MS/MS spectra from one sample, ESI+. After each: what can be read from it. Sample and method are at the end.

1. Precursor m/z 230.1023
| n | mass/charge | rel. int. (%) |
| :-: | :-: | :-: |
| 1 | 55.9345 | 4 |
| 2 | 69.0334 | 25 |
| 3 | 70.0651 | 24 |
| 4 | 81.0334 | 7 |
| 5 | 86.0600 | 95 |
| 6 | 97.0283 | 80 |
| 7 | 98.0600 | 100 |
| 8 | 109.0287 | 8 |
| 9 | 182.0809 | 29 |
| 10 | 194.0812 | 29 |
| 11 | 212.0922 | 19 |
Ion formula C10H16NO5+; adduct and structure open.
Peak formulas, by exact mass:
- 69.0334: C4H5O+ (C6H11NO4 lost)
- 70.0651: C4H8N+ (C6H8O5 lost)
- 81.0334: C5H5O+ (C5H11NO4 lost)
- 86.0600: C4H8NO+ (C6H8O4 lost)
- 97.0283: C5H5O2+ (C5H11NO3 lost)
- 98.0600: C5H8NO+ (C5H8O4 lost)
- 109.0287: C6H5O2+ (C4H11NO3 lost)
- 182.0809: C9H12NO3+ (CH4O2 lost)
- 194.0812: C10H12NO3+ (2 H2O lost)
- 212.0922: C10H14NO4+ (H2O lost)
Possible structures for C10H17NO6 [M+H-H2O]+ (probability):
- 21% 1-[(2,3,4,5-tetrahydroxyoxan-2-yl)methyl]pyrrolidin-2-one, O=C1CCCN1CC1(O)OCC(O)C(O)C1O
- 8% O=C1CCCN1CC1(O)OC(CO)C(O)C1O (in silico)
- 71% none of these

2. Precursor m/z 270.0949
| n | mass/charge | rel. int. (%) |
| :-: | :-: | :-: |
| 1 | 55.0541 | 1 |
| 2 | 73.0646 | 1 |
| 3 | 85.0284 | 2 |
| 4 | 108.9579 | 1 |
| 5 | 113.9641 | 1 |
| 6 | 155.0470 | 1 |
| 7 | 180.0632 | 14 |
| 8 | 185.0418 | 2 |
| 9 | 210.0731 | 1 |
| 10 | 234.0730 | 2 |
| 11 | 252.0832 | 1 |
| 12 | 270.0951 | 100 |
C10H17NNaO6+; most likely C10H17NO6 as [M+Na]+. No structure assigned.
Peak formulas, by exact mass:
- 55.0541: C4H7+
- 73.0646: C4H9O+ (C6H8NNaO5 lost)
- 85.0284: C4H5O2+ (C6H12NNaO4 lost)
- 180.0632: C7H11NNaO3+ (C3H6O3 lost)
- 185.0418: C6H10NaO5+ (C4H7NO lost)
- 210.0731: C8H13NNaO4+ (C2H4O2 lost)
- 270.0951: C10H17NNaO6+ (precursor)

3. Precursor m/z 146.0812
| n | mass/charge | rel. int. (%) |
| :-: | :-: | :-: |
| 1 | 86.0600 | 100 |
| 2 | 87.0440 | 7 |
C6H12NO3+; most likely C6H11NO3 as [M+H]+. No structure assigned.
Peak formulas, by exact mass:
- 86.0600: C4H8NO+ (C2H4O2 lost)
- 87.0440: C4H7O2+ (C2H5NO lost)
Possible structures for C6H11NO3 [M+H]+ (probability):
- 48% 4-acetamidobutanoate, CC(=O)NCCCC(=O)O
- 52% none of these

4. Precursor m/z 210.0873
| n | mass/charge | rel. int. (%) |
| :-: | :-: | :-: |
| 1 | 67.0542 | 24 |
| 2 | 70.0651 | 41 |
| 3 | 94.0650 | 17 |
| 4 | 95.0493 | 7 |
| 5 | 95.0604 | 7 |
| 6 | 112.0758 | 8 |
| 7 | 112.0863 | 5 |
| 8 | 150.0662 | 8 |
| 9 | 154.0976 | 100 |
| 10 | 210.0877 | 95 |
Ion formula probably C9H12N3O3+.
Peak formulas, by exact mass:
- 67.0542: C5H7+ (C4H5N3O3 lost)
- 70.0651: C4H8N+ (C5H4N2O3 lost)
- 94.0650: C6H8N+ (C3H4N2O3 lost)
- 95.0493: C6H7O+ (C3H5N3O2 lost)
- 95.0604: C5H7N2+ (C4H5NO3 lost)
- 112.0758: C6H10NO+ (C3H2N2O2 lost)
- 112.0863: C5H10N3+ (C4H2O3 lost)
- 150.0662: C7H8N3O+ (C2H4O2 lost)
- 154.0976: C7H12N3O+ (C2O2 lost)
- 210.0877: C9H12N3O3+ (precursor)

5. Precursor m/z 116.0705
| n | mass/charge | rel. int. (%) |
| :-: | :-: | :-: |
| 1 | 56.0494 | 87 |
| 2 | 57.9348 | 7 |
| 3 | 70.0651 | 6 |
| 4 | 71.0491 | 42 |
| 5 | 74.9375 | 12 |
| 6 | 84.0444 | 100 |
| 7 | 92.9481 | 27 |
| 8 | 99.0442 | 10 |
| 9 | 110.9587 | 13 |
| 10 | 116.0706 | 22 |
Ion formula C5H10NO2+; adduct and structure open.
Peak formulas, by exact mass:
- 56.0494: C3H6N+ (C2H4O2 lost)
- 70.0651: C4H8N+ (CH2O2 lost)
- 71.0491: C4H7O+ (CH3NO lost)
- 84.0444: C4H6NO+ (CH4O lost)
- 99.0442: C5H7O2+ (NH3 lost)
- 116.0706: C5H10NO2+ (precursor)

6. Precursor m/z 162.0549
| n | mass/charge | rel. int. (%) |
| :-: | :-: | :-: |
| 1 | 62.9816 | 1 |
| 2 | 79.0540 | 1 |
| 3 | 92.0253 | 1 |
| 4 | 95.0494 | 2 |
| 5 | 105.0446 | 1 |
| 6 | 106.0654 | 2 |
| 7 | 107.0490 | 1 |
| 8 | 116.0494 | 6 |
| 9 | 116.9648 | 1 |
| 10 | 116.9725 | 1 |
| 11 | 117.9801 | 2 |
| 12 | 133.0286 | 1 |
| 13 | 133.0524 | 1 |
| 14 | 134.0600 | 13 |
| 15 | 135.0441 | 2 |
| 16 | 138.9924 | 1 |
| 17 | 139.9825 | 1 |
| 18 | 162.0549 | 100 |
C9H8NO2+; most likely C9H7NO2 as [M+H]+. No structure assigned.
Peak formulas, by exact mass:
- 79.0540: C6H7+ (C3HNO2 lost)
- 95.0494: C6H7O+ (C3HNO lost)
- 106.0654: C7H8N+ (C2O2 lost)
- 107.0490: C7H7O+ (C2HNO lost)
- 116.0494: C8H6N+ (CH2O2 lost)
- 133.0286: C8H5O2+ (CH3N lost)
- 134.0600: C8H8NO+ (CO lost)
- 135.0441: C8H7O2+ (HCN lost)
- 162.0549: C9H8NO2+ (precursor)

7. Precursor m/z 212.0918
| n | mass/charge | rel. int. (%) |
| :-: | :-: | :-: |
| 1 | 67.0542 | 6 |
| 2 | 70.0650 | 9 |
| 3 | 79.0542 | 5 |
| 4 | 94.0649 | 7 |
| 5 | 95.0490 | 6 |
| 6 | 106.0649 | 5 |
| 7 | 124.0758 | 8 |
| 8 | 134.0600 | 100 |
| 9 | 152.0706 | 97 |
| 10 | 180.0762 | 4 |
C10H14NO4+; most likely C10H13NO4 as [M+H]+. No structure assigned.
Peak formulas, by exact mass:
- 67.0542: C5H7+ (C5H7NO4 lost)
- 70.0650: C4H8N+ (C6H6O4 lost)
- 79.0542: C6H7+ (C4H7NO4 lost)
- 94.0649: C6H8N+ (C4H6O4 lost)
- 95.0490: C6H7O+ (C4H7NO3 lost)
- 106.0649: C7H8N+ (C3H6O4 lost)
- 124.0758: C7H10NO+ (C3H4O3 lost)
- 134.0600: C8H8NO+ (C2H6O3 lost)
- 152.0706: C8H10NO2+ (C2H4O2 lost)
Possible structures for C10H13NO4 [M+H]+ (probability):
- 8% CC(=O)OCc1c(CO)cnc(C)c1O
- 3% CC(=O)OCc1cnc(C)c(O)c1CO (in silico)
- 89% none of these

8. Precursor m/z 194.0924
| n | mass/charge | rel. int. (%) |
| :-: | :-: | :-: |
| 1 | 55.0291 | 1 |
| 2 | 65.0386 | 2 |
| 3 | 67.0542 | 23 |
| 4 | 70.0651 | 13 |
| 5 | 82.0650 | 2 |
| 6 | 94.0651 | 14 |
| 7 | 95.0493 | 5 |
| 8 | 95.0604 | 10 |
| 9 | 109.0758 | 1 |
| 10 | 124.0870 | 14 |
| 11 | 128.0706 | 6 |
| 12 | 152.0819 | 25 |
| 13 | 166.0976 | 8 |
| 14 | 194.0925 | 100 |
Ion formula C9H12N3O2+; adduct and structure open.
Peak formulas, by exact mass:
- 55.0291: C2H3N2+ (C7H9NO2 lost)
- 65.0386: C5H5+ (C4H7N3O2 lost)
- 67.0542: C5H7+ (C4H5N3O2 lost)
- 70.0651: C4H8N+ (C5H4N2O2 lost)
- 82.0650: C5H8N+ (C4H4N2O2 lost)
- 94.0651: C6H8N+ (C3H4N2O2 lost)
- 95.0493: C6H7O+ (C3H5N3O lost)
- 95.0604: C5H7N2+ (C4H5NO2 lost)
- 109.0758: C6H9N2+ (C3H3NO2 lost)
- 124.0870: C6H10N3+ (C3H2O2 lost)
- 128.0706: C6H10NO2+ (C3H2N2 lost)
- 152.0819: C7H10N3O+ (C2H2O lost)
- 166.0976: C8H12N3O+ (CO lost)
- 194.0925: C9H12N3O2+ (precursor)

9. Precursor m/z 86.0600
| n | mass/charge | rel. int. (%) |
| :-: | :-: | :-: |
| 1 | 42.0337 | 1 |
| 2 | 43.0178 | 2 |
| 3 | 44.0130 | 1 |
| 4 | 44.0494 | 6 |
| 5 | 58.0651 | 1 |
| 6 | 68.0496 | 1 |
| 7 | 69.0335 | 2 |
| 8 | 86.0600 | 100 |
C4H8NO+; most likely C4H7NO as [M+H]+. No structure assigned.
Peak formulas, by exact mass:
- 42.0337: C2H4N+ (C2H4O lost)
- 43.0178: C2H3O+ (C2H5N lost)
- 44.0130: CH2NO+ (C3H6 lost)
- 44.0494: C2H6N+ (C2H2O lost)
- 58.0651: C3H8N+ (CO lost)
- 68.0496: C4H6N+ (H2O lost)
- 69.0335: C4H5O+ (NH3 lost)
- 86.0600: C4H8NO+ (precursor)

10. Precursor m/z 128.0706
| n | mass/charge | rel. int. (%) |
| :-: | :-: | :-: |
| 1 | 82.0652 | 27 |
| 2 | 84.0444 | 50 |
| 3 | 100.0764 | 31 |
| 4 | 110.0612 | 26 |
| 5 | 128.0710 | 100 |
Ion formula C6H10NO2+; adduct and structure open.
Peak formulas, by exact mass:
- 82.0652: C5H8N+ (CH2O2 lost)
- 84.0444: C4H6NO+ (C2H4O lost)
- 100.0764: C5H10NO+ (CO lost)
- 128.0710: C6H10NO2+ (precursor)
Possible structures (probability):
- 34% 4-amino-5-oxohexanoic acid, CC(=O)C(N)CCC(=O)O as [M+H-H2O]+
- 8% Allysine, NC(CCCC=O)C(=O)O as [M+H-H2O]+
- 4% 5-acetylpyrrolidin-2-one, CC(=O)C1CCC(=O)N1 as [M+H]+
- 3% 5-oxo-norleucine, CC(=O)CCC(N)C(=O)O as [M+H-H2O]+
- 51% none of these

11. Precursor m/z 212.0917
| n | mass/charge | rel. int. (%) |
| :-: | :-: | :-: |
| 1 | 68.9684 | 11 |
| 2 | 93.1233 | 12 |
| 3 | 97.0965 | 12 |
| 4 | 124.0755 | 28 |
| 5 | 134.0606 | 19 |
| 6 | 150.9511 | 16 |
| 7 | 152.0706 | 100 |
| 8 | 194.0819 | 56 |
C10H14NO4+; most likely C10H13NO4 as [M+H]+. No structure assigned.
Peak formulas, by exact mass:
- 124.0755: C7H10NO+ (C3H4O3 lost)
- 134.0606: C8H8NO+ (C2H6O3 lost)
- 152.0706: C8H10NO2+ (C2H4O2 lost)
- 194.0819: C10H12NO3+ (H2O lost)
Possible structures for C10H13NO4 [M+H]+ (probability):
- 8% CC(=O)OCc1c(CO)cnc(C)c1O
- 3% CC(=O)OCc1cnc(C)c(O)c1CO (in silico)
- 89% none of these

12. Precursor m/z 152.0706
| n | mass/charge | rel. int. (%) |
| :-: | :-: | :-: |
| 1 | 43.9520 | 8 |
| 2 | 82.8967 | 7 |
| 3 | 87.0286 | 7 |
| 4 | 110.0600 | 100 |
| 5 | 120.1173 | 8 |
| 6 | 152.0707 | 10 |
Ion formula C8H10NO2+; adduct and structure open. May be an in-source fragment.
Peak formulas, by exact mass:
- 110.0600: C6H8NO+ (C2H2O lost)
- 152.0707: C8H10NO2+ (precursor)
